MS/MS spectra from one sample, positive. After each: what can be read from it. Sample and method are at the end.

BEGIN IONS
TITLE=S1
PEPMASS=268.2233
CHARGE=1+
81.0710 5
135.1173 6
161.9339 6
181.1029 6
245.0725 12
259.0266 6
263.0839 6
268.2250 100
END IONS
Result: No annotation. tR 3.7 min.

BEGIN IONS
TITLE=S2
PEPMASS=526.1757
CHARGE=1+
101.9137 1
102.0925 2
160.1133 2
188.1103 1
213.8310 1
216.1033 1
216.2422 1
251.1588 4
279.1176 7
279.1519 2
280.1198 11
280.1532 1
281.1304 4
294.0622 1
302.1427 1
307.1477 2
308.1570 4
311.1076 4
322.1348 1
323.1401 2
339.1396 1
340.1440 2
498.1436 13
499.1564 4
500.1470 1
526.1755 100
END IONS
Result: Unknown. tR 3.0 min.

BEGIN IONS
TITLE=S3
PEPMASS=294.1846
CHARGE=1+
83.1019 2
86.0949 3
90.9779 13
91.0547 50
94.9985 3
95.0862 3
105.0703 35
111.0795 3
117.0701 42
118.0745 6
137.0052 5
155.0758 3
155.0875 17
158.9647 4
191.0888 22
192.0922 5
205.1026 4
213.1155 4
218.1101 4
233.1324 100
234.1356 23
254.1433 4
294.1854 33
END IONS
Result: Composition C20H24NO+; not identified further. Likely class: Dibenzocycloheptenes. Estimated probability 1.00. tR 3.9 min.
Peak assignments: 294.1854 C20H24NO+ (precursor); 233.1324 C18H17+ (C2H7NO lost); 205.1026 C16H13+ (C4H11NO lost); 117.0701 C9H9+; 105.0703 C8H9+; 91.0547 C7H7+

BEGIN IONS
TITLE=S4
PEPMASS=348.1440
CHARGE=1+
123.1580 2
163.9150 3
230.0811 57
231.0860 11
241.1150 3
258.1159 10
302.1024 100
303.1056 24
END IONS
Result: Likely formula C18H21NO6 ([M+H]+, ion C18H22NO6+). Estimated probability 0.96. tR 2.7 min.
Peak assignments: 302.1024 C16H16NO5+ (C2H6O lost); 230.0811 C13H12NO3+

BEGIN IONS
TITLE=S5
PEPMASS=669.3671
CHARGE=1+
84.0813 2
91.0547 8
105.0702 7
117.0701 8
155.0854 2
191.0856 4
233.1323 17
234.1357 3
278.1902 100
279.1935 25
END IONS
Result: Composition C42H50N2NaO4+; not identified further. Estimated probability 0.91. tR 3.8 min.
Structure candidates for C21H25NO2 [2M+Na]+, most likely first: CN(C)CCCC1(OC=O)c2ccccc2CCc2ccccc21 (in silico), p=15%; something else, p=85%
Peak assignments: 278.1902 C20H24N+; 233.1323 C18H17+; 117.0701 C9H9+; 105.0702 C8H9+; 91.0547 C7H7+

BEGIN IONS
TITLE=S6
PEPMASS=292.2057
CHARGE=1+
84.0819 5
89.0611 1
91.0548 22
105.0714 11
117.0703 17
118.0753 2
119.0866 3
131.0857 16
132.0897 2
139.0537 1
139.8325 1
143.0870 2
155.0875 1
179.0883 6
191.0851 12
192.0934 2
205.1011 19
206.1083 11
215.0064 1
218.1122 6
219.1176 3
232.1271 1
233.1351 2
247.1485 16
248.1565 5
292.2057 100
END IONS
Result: Likely formula C21H25N ([M+H]+, ion C21H26N+). Estimated probability 0.99. tR 4.0 min.
Structure candidates for C21H25N [M+H]+, most likely first: Melitracen, CN(C)CCC=C1c2ccccc2C(C)(C)c2ccccc21, p=30%; CN(C)CCCC12CCC(c3ccccc31)c1ccccc12, p=9%; CC1Cc2ccccc2C(=CCCN(C)C)c2ccccc21, p=7%; CNCCCCC12CCC(c3ccccc31)c1ccccc12 (in silico), p=4%; something else, p=50%
Peak assignments: 292.2057 C21H26N+ (precursor); 248.1565 C19H20+•; 247.1485 C19H19+ (C2H7N lost); 205.1011 C16H13+ (C5H13N lost); 191.0851 C15H11+; 139.0537 C11H7+; 131.0857 C10H11+; 119.0866 C9H11+; 117.0703 C9H9+; 91.0548 C7H7+; 84.0819 C5H10N+

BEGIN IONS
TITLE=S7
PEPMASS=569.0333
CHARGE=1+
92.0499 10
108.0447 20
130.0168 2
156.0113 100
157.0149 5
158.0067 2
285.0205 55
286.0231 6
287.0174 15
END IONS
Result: Composition C20H19Cl2N8O4S2+; not identified further. Estimated probability 1.00. tR 2.5 min.
Peak assignments: 108.0447 C6H6NO+; 92.0499 C6H6N+

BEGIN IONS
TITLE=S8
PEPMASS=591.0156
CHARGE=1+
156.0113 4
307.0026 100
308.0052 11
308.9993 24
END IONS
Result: Composition C20H18Cl2N8NaO4S2+; not identified further. Estimated probability 0.97. tR 2.5 min.

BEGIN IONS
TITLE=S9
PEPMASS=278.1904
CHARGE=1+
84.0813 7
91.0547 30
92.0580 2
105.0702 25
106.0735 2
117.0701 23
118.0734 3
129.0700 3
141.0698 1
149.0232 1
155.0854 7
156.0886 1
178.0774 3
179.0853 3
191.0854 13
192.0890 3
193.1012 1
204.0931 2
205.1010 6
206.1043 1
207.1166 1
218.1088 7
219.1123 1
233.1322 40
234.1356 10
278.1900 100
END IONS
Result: Composition C20H24N+; not identified further. Likely class: Dibenzocycloheptenes. Estimated probability 1.00. tR 4.0 min.
Peak assignments: 278.1900 C20H24N+ (precursor); 233.1322 C18H17+ (C2H7N lost); 218.1088 C17H14+•; 205.1010 C16H13+ (C4H11N lost); 191.0854 C15H11+ (C5H13N lost); 179.0853 C14H11+ (C6H13N lost); 155.0854 C12H11+; 129.0700 C10H9+; 117.0701 C9H9+; 105.0702 C8H9+; 91.0547 C7H7+; 84.0813 C5H10N+

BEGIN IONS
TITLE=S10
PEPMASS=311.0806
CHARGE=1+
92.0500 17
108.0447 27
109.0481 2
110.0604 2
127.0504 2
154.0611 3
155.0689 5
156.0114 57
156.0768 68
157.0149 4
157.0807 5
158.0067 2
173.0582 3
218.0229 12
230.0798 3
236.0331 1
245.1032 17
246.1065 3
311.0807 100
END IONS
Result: [M+H]+, C12H14N4O4S, COc1cc(NS(=O)(=O)c2ccc(N)cc2)nc(OC)n1, Sulfadimethoxine [level 2] Alternative with the same formula: Sulfadoxine (COc1ncnc(NS(=O)(=O)c2ccc(N)cc2)c1OC). tR 3.2 min.
Peak assignments: 311.0807 C12H15N4O4S+ (precursor); 245.1032 C12H13N4O2+ (H2O2S lost); 218.0229 C6H8N3O4S+ (C6H7N lost); 156.0768 C6H10N3O2+; 156.0114 C6H6NO2S+; 154.0611 C6H8N3O2+; 127.0504 C5H7N2O2+; 110.0604 C6H8NO+; 108.0447 C6H6NO+; 92.0500 C6H6N+

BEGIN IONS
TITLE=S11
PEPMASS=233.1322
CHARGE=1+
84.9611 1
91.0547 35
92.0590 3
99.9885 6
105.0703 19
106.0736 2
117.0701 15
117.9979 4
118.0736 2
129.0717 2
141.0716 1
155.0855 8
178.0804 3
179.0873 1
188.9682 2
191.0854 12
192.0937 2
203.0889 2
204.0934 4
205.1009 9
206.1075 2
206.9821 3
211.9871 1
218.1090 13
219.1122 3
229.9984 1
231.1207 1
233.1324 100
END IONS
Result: Composition C18H17+; not identified further. Estimated probability 1.00. tR 3.8 min.
Peak assignments: 233.1324 C18H17+ (precursor); 218.1090 C17H14+•; 205.1009 C16H13+ (C2H4 lost); 204.0934 C16H12+•; 191.0854 C15H11+ (C3H6 lost); 155.0855 C12H11+ (C6H6 lost); 117.0701 C9H9+; 105.0703 C8H9+; 91.0547 C7H7+

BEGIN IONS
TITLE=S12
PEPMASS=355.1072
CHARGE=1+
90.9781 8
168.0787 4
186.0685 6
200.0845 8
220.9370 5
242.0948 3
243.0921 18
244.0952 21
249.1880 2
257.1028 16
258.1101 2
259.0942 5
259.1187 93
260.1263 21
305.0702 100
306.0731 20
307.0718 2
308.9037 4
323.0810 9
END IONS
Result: Likely formula C14H18N4O5S ([M+H]+, ion C14H19N4O5S+). Estimated probability 0.96. tR 3.6 min.
Peak assignments: 323.0810 C13H15N4O4S+ (CH4O lost); 305.0702 C13H13N4O3S+ (CH6O2 lost); 259.1187 C13H15N4O2+ (CH4O3S lost); 244.0952 C12H12N4O2+•; 243.0921 C9H15N4O2S+

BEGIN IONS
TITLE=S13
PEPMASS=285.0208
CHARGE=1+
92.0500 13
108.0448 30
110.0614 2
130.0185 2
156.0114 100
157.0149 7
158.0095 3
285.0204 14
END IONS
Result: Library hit: Sulfachloropyridazine; C10H9ClN4O2S; [M+H]+; Nc1ccc(S(=O)(=O)Nc2ccc(Cl)nn2)cc1. Ambiguous: Sulfaclozine (Nc1ccc(S(=O)(=O)Nc2cncc(Cl)n2)cc1) fits too. Belongs to Benzenoids > Benzene and substituted derivatives. tR 3.0 min.
Peak assignments: 285.0204 C10H10ClN4O2S+ (precursor); 156.0114 C6H6NO2S+; 108.0448 C6H6NO+; 92.0500 C6H6N+

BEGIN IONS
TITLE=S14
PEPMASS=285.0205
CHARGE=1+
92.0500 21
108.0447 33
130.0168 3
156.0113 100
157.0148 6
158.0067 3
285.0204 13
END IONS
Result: [M+H]+ of Sulfachloropyridazine (C10H9ClN4O2S); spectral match. Nc1ccc(S(=O)(=O)Nc2ccc(Cl)nn2)cc1 Ambiguous: Sulfaclozine (Nc1ccc(S(=O)(=O)Nc2cncc(Cl)n2)cc1) fits too. Belongs to Benzenoids / Benzene and substituted derivatives. tR 2.5 min.
Peak assignments: 285.0204 C10H10ClN4O2S+ (precursor); 156.0113 C6H6NO2S+; 130.0168 C4H5ClN3+; 108.0447 C6H6NO+; 92.0500 C6H6N+

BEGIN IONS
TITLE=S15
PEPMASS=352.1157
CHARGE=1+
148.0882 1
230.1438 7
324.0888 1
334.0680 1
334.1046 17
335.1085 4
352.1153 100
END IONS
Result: Likely formula C18H19NO5 ([M+Na]+, ion C18H19NNaO5+). Another ion of the same compound would help confirm this. Estimated probability 0.91. tR 3.7 min.
Peak assignments: 352.1153 C18H19NNaO5+ (precursor); 334.1046 C18H17NNaO4+ (H2O lost)

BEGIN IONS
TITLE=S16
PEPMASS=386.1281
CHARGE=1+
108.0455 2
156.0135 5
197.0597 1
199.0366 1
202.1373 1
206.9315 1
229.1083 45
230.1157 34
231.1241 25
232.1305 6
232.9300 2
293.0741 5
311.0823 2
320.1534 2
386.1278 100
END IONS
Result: Likely formula C18H19N5O3S ([M+H]+, ion C18H20N5O3S+). Likely class: Benzene and substituted derivatives. Estimated probability 0.99. tR 4.0 min.
Structure candidates for C18H19N5O3S [M+H]+, most likely first: Nc1ccc(S(=O)(=O)Nc2nc3ccccc3nc2N2CCOCC2)cc1, p=11%; something else, p=89%
Peak assignments: 386.1278 C18H20N5O3S+ (precursor); 293.0741 C17H13N2OS+ (CH7N3O2 lost); 231.1241 C12H15N4O+; 229.1083 C12H13N4O+; 108.0455 C6H6NO+

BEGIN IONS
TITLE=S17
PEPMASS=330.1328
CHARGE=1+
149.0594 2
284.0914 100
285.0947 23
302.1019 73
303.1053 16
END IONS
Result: Likely formula C18H19NO5 ([M+H]+, ion C18H20NO5+). Estimated probability 0.98. tR 3.8 min.
Peak assignments: 302.1019 C16H16NO5+ (C2H4 lost); 284.0914 C16H14NO4+ (C2H6O lost)

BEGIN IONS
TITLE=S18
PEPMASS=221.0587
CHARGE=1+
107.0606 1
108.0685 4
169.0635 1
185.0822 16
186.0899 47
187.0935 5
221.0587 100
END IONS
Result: Likely formula C10H9ClN4 ([M+H]+, ion C10H10ClN4+). Estimated probability 0.98. tR 2.5 min.
Structure candidates for C10H9ClN4 [M+H]+, most likely first: 4-N-(6-chloropyridazin-3-yl)benzene-1,4-diamine, Nc1ccc(Nc2ccc(Cl)nn2)cc1, p=29%; 4-N-(5-chloropyrimidin-2-yl)benzene-1,4-diamine, Nc1ccc(Nc2ncc(Cl)cn2)cc1, p=4%; Nc1ccc(Nc2nccc(Cl)n2)cc1 (in silico), p=3%; something else, p=64%
Peak assignments: 221.0587 C10H10ClN4+ (precursor); 186.0899 C10H10N4+•; 185.0822 C10H9N4+ (HCl lost)

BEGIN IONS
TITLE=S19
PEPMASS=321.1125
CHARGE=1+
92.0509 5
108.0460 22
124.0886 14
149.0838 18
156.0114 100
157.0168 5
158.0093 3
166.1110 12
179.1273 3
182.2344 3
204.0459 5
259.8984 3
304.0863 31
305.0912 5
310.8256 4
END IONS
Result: Likely formula C13H16N6O2S ([M+H]+, ion C13H17N6O2S+). Likely class: Benzene and substituted derivatives. Estimated probability 0.91. tR 3.0 min.
Structure candidates for C13H16N6O2S [M+H]+, most likely first: Cc1cc(C)nc(NC(N)=NS(=O)(=O)c2ccc(N)cc2)n1 (in silico), p=23%; something else, p=77%
Peak assignments: 304.0863 C13H14N5O2S+ (NH3 lost); 166.1110 C9H14N2O+•; 156.0114 C6H6NO2S+; 149.0838 C9H11NO+•

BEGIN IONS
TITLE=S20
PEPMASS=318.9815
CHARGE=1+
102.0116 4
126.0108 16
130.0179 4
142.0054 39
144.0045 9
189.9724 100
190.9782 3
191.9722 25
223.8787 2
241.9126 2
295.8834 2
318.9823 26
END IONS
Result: Level 3: related to the [M+H]+ ion of Sulfaclozine, Nc1ccc(S(=O)(=O)Nc2cncc(Cl)n2)cc1, with +Cl -H (+33.9610 Da). That gives C10H8Cl2N4O2S ([M+H]+). Probably a chlorinated form; the site is not known. The link is tentative. tR 3.3 min.
Peak assignments: 318.9823 C10H9Cl2N4O2S+ (precursor); 191.9722 C5H4Cl2N3O+; 189.9724 C6H5ClNO2S+; 142.0054 C6H5ClNO+; 130.0179 C4H5ClN3+; 126.0108 C6H5ClN+

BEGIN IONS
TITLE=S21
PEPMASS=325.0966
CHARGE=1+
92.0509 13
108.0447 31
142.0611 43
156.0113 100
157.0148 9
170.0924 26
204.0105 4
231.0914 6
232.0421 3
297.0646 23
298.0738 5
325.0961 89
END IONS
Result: Likely formula C13H16N4O4S ([M+H]+, ion C13H17N4O4S+). Estimated probability 1.00. tR 3.6 min.
Structure candidates for C13H16N4O4S [M+H]+, most likely first: CCOc1nc(NS(=O)(=O)c2ccc(N)cc2)cc(OC)n1 (in silico), p=9%; CCOc1cc(NS(=O)(=O)c2ccc(N)cc2)nc(OC)n1 (in silico), p=5%; CCOc1cc(OC)nc(NS(=O)(=O)c2ccc(N)cc2)n1 (in silico), p=3%; something else, p=83%
Peak assignments: 325.0961 C13H17N4O4S+ (precursor); 170.0924 C7H12N3O2+; 156.0113 C6H6NO2S+; 142.0611 C5H8N3O2+; 108.0447 C6H6NO+

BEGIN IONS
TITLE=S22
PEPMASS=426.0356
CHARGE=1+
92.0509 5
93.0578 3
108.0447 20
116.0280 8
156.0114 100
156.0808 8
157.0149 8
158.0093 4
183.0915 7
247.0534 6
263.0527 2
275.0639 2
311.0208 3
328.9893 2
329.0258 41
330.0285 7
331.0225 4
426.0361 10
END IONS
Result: Likely formula C15H15N5O4S3 ([M+H]+, ion C15H16N5O4S3+). Likely class: Benzene and substituted derivatives. Estimated probability 0.99. tR 3.3 min.
Structure candidates for C15H15N5O4S3 [M+H]+, most likely first: Cc1nnc(NS(=O)(=O)c2ccc(NS(=O)(=O)c3ccc(N)cc3)cc2)s1 (in silico), p=22%; something else, p=78%
Peak assignments: 426.0361 C15H16N5O4S3+ (precursor); 329.0258 C10H11N5O4S2+•; 247.0534 C12H11N2O2S+; 156.0808 C11H10N+; 156.0114 C6H6NO2S+; 116.0280 C3H6N3S+; 108.0447 C6H6NO+

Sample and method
Acquired on: Q Exactive
Preparation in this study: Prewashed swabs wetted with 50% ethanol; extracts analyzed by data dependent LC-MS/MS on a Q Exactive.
Run type: pooled QC
Study: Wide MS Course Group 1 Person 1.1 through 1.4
